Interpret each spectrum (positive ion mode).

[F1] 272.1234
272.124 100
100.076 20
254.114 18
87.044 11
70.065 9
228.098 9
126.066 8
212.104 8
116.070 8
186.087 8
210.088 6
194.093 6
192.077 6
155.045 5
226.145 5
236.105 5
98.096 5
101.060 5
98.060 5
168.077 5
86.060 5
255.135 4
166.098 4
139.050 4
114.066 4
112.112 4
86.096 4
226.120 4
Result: Composition C11H18N3O5+; not identified further. Retention time: 24 s.
Annotated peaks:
- 272.124 precursor
- 254.114 C11H16N3O4+ (H2O lost)
- 228.098 C9H14N3O4+ (C2H4O lost)
- 226.120 C10H16N3O3+ (CH2O2 lost)
- 210.088 C9H12N3O3+ (C2H6O2 lost)
- 192.077 C9H10N3O2+ (C2H8O3 lost)
- 186.087 C7H12N3O3+ (C4H6O2 lost)
- 168.077 C7H10N3O2+
- 166.098 C8H12N3O+
- 155.045 C6H7N2O3+
- 139.050 C6H7N2O2+
- 126.066 C5H8N3O+
- 116.070 C5H10NO2+
- 114.066 C4H8N3O+
- 112.112 C7H14N+
- 101.060 C5H9O2+
- 100.076 C5H10NO+
- 98.096 C6H12N+
- 98.060 C5H8NO+
- 87.044 C4H7O2+
- 86.096 C5H12N+
- 86.060 C4H8NO+
- 70.065 C4H8N+

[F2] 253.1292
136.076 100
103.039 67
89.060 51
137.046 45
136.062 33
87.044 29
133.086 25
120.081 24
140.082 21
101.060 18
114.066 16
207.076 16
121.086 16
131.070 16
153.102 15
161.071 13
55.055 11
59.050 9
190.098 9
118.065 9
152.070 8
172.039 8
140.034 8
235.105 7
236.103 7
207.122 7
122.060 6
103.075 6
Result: Tentative composition C11H17N4O3+. Retention time: 25 s.
Annotated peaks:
- 236.103 C11H14N3O3+ (NH3 lost)
- 207.076 C10H11N2O3+ (CH6N2 lost)
- 161.071 C9H9N2O+ (C2H8N2O2 lost)
- 153.102 C8H13N2O+
- 152.070 C8H10NO2+
- 140.082 C6H10N3O+
- 140.034 C6H6NO3+
- 137.046 C5H5N4O+
- 136.076 C8H10NO+
- 131.070 C6H11O3+
- 122.060 C7H8NO+
- 121.086 C5H13O3+
- 120.081 C8H10N+
- 118.065 C8H8N+
- 114.066 C4H8N3O+
- 103.075 C5H11O2+
- 103.039 C4H7O3+
- 101.060 C5H9O2+
- 87.044 C4H7O2+
- 59.050 C3H7O+
- 55.055 C4H7+

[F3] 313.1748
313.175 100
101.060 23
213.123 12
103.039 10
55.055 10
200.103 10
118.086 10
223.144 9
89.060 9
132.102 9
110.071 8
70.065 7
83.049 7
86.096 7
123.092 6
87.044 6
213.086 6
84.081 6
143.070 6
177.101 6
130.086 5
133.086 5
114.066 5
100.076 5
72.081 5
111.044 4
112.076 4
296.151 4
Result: Tentative composition C15H25N2O5+. Retention time: 26 s.
Annotated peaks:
- 313.175 precursor
- 296.151 C15H22NO5+ (NH3 lost)
- 223.144 C12H19N2O2+ (C3H6O3 lost)
- 213.123 C10H17N2O3+
- 213.086 C9H13N2O4+
- 143.070 C7H11O3+
- 132.102 C6H14NO2+
- 130.086 C6H12NO2+
- 123.092 C7H11N2+
- 118.086 C5H12NO2+
- 112.076 C6H10NO+
- 111.044 C6H7O2+
- 103.039 C4H7O3+
- 101.060 C5H9O2+
- 100.076 C5H10NO+
- 89.060 C4H9O2+
- 87.044 C4H7O2+
- 86.096 C5H12N+
- 84.081 C5H10N+
- 83.049 C5H7O+
- 72.081 C4H10N+
- 70.065 C4H8N+
- 55.055 C4H7+

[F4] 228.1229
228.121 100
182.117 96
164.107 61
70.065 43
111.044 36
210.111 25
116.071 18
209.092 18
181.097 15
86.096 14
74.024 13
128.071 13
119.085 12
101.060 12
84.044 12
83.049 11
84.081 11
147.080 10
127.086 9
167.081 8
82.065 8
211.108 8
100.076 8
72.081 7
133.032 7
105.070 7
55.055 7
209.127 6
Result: Unknown. Retention time: 28 s.

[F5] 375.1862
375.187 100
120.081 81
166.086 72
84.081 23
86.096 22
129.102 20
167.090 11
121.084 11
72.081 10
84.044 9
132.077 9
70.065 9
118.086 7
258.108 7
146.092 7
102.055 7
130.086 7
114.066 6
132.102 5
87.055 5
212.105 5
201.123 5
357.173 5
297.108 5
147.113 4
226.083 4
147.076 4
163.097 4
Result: C15H27N4O7+; most likely C15H26N4O7 as [M+H]+. No structure assigned. Retention time: 29 s.
Annotated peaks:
- 375.187 precursor
- 297.108 C13H17N2O6+ (C2H10N2O lost)
- 258.108 C10H16N3O5+
- 201.123 C9H17N2O3+
- 166.086 C9H12NO2+
- 147.113 C6H15N2O2+
- 147.076 C5H11N2O3+
- 146.092 C5H12N3O2+
- 132.102 C6H14NO2+
- 132.077 C4H10N3O2+
- 130.086 C6H12NO2+
- 129.102 C6H13N2O+
- 120.081 C8H10N+
- 118.086 C5H12NO2+
- 114.066 C4H8N3O+
- 102.055 C4H8NO2+
- 87.055 C3H7N2O+
- 86.096 C5H12N+
- 84.081 C5H10N+
- 84.044 C4H6NO+
- 72.081 C4H10N+
- 70.065 C4H8N+

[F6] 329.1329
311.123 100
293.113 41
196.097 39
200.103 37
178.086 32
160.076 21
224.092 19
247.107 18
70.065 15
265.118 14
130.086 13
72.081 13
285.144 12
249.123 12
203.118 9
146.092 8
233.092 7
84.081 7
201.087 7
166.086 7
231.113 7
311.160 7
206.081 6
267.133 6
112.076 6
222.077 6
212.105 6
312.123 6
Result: C14H21N2O7+; most likely C14H20N2O7 as [M+H]+. No structure assigned. Retention time: 31 s.
Annotated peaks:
- 311.123 C14H19N2O6+ (H2O lost)
- 293.113 C14H17N2O5+ (2 H2O lost)
- 285.144 C13H21N2O5+ (CO2 lost)
- 267.133 C13H19N2O4+ (CH2O3 lost)
- 265.118 C13H17N2O4+ (CH2O2 + H2O lost)
- 249.123 C13H17N2O3+ (CH4O4 lost)
- 247.107 C13H15N2O3+ (CH6O4 lost)
- 233.092 C12H13N2O3+ (C2H8O4 lost)
- 231.113 C13H15N2O2+ (CH6O5 lost)
- 224.092 C11H14NO4+
- 222.077 C11H12NO4+
- 206.081 C11H12NO3+
- 203.118 C12H15N2O+
- 201.087 C8H13N2O4+
- 196.097 C10H14NO3+
- 178.086 C10H12NO2+
- 166.086 C9H12NO2+
- 160.076 C10H10NO+
- 130.086 C6H12NO2+
- 112.076 C6H10NO+
- 84.081 C5H10N+
- 72.081 C4H10N+
- 70.065 C4H8N+

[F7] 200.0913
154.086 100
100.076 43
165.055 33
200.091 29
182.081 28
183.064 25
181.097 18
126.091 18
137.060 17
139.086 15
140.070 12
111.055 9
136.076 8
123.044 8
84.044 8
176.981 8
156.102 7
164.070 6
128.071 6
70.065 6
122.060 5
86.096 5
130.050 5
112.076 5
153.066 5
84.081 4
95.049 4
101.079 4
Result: C9H14NO4+; most likely C9H13NO4 as [M+H]+. No structure assigned. Retention time: 31 s.
Annotated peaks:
- 200.091 precursor
- 183.064 C9H11O4+ (NH3 lost)
- 182.081 C9H12NO3+ (H2O lost)
- 165.055 C9H9O3+ (H2O + NH3 lost)
- 164.070 C9H10NO2+ (2 H2O lost)
- 156.102 C8H14NO2+ (CO2 lost)
- 154.086 C8H12NO2+ (CH2O2 lost)
- 140.070 C7H10NO2+ (C2H4O2 lost)
- 137.060 C8H9O2+ (CH5NO2 lost)
- 136.076 C8H10NO+ (CH2O2 + H2O lost)
- 130.050 C5H8NO3+ (C4H6O lost)
- 128.071 C6H10NO2+ (C3H4O2 lost)
- 126.091 C7H12NO+ (C2H2O3 lost)
- 123.044 C7H7O2+ (C2H7NO2 lost)
- 122.060 C7H8NO+ (C2H6O3 lost)
- 112.076 C6H10NO+ (C3H4O3 lost)
- 100.076 C5H10NO+
- 95.049 C6H7O+
- 86.096 C5H12N+
- 84.081 C5H10N+
- 84.044 C4H6NO+
- 70.065 C4H8N+

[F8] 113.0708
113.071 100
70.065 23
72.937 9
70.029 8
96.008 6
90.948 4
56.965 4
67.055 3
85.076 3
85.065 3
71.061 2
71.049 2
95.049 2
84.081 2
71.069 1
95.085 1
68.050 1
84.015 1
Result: Composition C5H9N2O+; not identified further. Retention time: 32 s.
Annotated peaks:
- 113.071 precursor
- 85.076 C4H9N2+ (CO lost)
- 71.061 C3H7N2+ (C2H2O lost)
- 71.049 C4H7O+ (CH2N2 lost)
- 70.065 C4H8N+ (HNCO lost)
- 70.029 C3H4NO+ (C2H5N lost)
- 68.050 C4H6N+ (CH3NO lost)

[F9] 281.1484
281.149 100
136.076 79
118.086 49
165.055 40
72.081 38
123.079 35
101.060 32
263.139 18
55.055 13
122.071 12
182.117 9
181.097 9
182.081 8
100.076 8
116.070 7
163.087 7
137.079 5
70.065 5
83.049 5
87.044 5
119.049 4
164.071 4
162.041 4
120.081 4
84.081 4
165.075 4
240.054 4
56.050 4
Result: C14H21N2O4+; most likely C14H20N2O4 as [M+H]+. No structure assigned. Class: Carboxylic acids and derivatives. Retention time: 35 s.
Annotated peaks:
- 281.149 precursor
- 263.139 C14H19N2O3+ (H2O lost)
- 182.117 C10H16NO2+ (C4H5NO2 lost)
- 182.081 C9H12NO3+ (C5H9NO lost)
- 181.097 C9H13N2O2+
- 165.055 C9H9O3+
- 164.071 C9H10NO2+
- 163.087 C9H11N2O+
- 136.076 C8H10NO+
- 120.081 C8H10N+
- 119.049 C8H7O+
- 118.086 C5H12NO2+
- 116.070 C5H10NO2+
- 101.060 C5H9O2+
- 100.076 C5H10NO+
- 87.044 C4H7O2+
- 84.081 C5H10N+
- 83.049 C5H7O+
- 72.081 C4H10N+
- 70.065 C4H8N+
- 56.050 C3H6N+
- 55.055 C4H7+
Possible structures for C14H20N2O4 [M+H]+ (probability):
- 0.41 2-(5-aminopentanoylamino)-3-(4-hydroxyphenyl)propanoic acid, NCCCCC(=O)NC(Cc1ccc(O)cc1)C(=O)O
- 0.19 Val-Tyr, CC(C)C(N)C(=O)NC(Cc1ccc(O)cc1)C(=O)O
- 0.07 Tyrosyl-Valine, CC(C)C(NC(=O)C(N)Cc1ccc(O)cc1)C(=O)O
- 0.33 none of these

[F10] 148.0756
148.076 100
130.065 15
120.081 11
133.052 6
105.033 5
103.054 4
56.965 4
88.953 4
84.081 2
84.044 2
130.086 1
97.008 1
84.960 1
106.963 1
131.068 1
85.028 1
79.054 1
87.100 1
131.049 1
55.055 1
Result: C9H10NO+; most likely C9H9NO as [M+H]+. No structure assigned. Class: Indoles and derivatives. Retention time: 55 s.
Annotated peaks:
- 148.076 precursor
- 133.052 C8H7NO+•
- 131.049 C9H7O+ (NH3 lost)
- 130.065 C9H8N+ (H2O lost)
- 120.081 C8H10N+ (CO lost)
- 105.033 C7H5O+ (C2H5N lost)
- 103.054 C8H7+ (CH3NO lost)
- 84.044 C4H6NO+ (C5H4 lost)
- 79.054 C6H7+ (C3H3NO lost)
- 55.055 C4H7+ (C5H3NO lost)
Possible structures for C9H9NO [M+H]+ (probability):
- 0.20 3-methyl-1H-indol-2-ol, Cc1c(O)[nH]c2ccccc12
- 0.80 none of these

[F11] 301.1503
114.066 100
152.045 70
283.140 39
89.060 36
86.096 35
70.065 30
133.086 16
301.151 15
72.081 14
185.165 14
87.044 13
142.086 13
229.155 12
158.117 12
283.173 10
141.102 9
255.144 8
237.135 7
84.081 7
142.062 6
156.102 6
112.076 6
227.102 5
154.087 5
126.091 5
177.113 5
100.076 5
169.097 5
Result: C12H21N4O5+; most likely C12H20N4O5 as [M+H]+. No structure assigned. Retention time: 57 s.
Annotated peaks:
- 301.151 precursor
- 283.140 C12H19N4O4+ (H2O lost)
- 255.144 C11H19N4O3+ (CH2O2 lost)
- 237.135 C11H17N4O2+ (CH2O2 + H2O lost)
- 229.155 C11H21N2O3+ (CN2O2 lost)
- 227.102 C10H15N2O4+ (C2H6N2O lost)
- 185.165 C10H21N2O+
- 169.097 C8H13N2O2+
- 158.117 C8H16NO2+
- 156.102 C8H14NO2+
- 154.087 C8H12NO2+
- 152.045 C6H6N3O2+
- 142.086 C7H12NO2+
- 142.062 C5H8N3O2+
- 141.102 C7H13N2O+
- 126.091 C7H12NO+
- 114.066 C4H8N3O+
- 112.076 C6H10NO+
- 100.076 C5H10NO+
- 89.060 C4H9O2+
- 87.044 C4H7O2+
- 86.096 C5H12N+
- 84.081 C5H10N+
- 72.081 C4H10N+
- 70.065 C4H8N+

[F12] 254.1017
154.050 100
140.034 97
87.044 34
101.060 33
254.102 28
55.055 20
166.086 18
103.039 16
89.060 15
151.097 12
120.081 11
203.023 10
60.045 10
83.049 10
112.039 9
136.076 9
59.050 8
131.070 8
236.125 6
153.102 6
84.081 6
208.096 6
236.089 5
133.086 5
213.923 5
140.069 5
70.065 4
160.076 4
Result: Composition C12H16NO5+; not identified further. Retention time: 60 s.
Annotated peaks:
- 254.102 precursor
- 208.096 C11H14NO3+ (CH2O2 lost)
- 166.086 C9H12NO2+ (C3H4O3 lost)
- 160.076 C10H10NO+ (C2H6O4 lost)
- 154.050 C7H8NO3+
- 140.034 C6H6NO3+
- 136.076 C8H10NO+
- 131.070 C6H11O3+
- 120.081 C8H10N+
- 112.039 C5H6NO2+
- 103.039 C4H7O3+
- 101.060 C5H9O2+
- 89.060 C4H9O2+
- 87.044 C4H7O2+
- 84.081 C5H10N+
- 83.049 C5H7O+
- 70.065 C4H8N+
- 60.045 C2H6NO+
- 59.050 C3H7O+
- 55.055 C4H7+

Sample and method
Source: Homo sapiens
Acquired on: Q Exactive
Study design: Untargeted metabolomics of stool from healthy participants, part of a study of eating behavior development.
Material: stool
Extract: ethanol-water (9:1)
Clinical group: healthy
Method: C18 RP-UHPLC, Q Exactive, positive mode
Dataset: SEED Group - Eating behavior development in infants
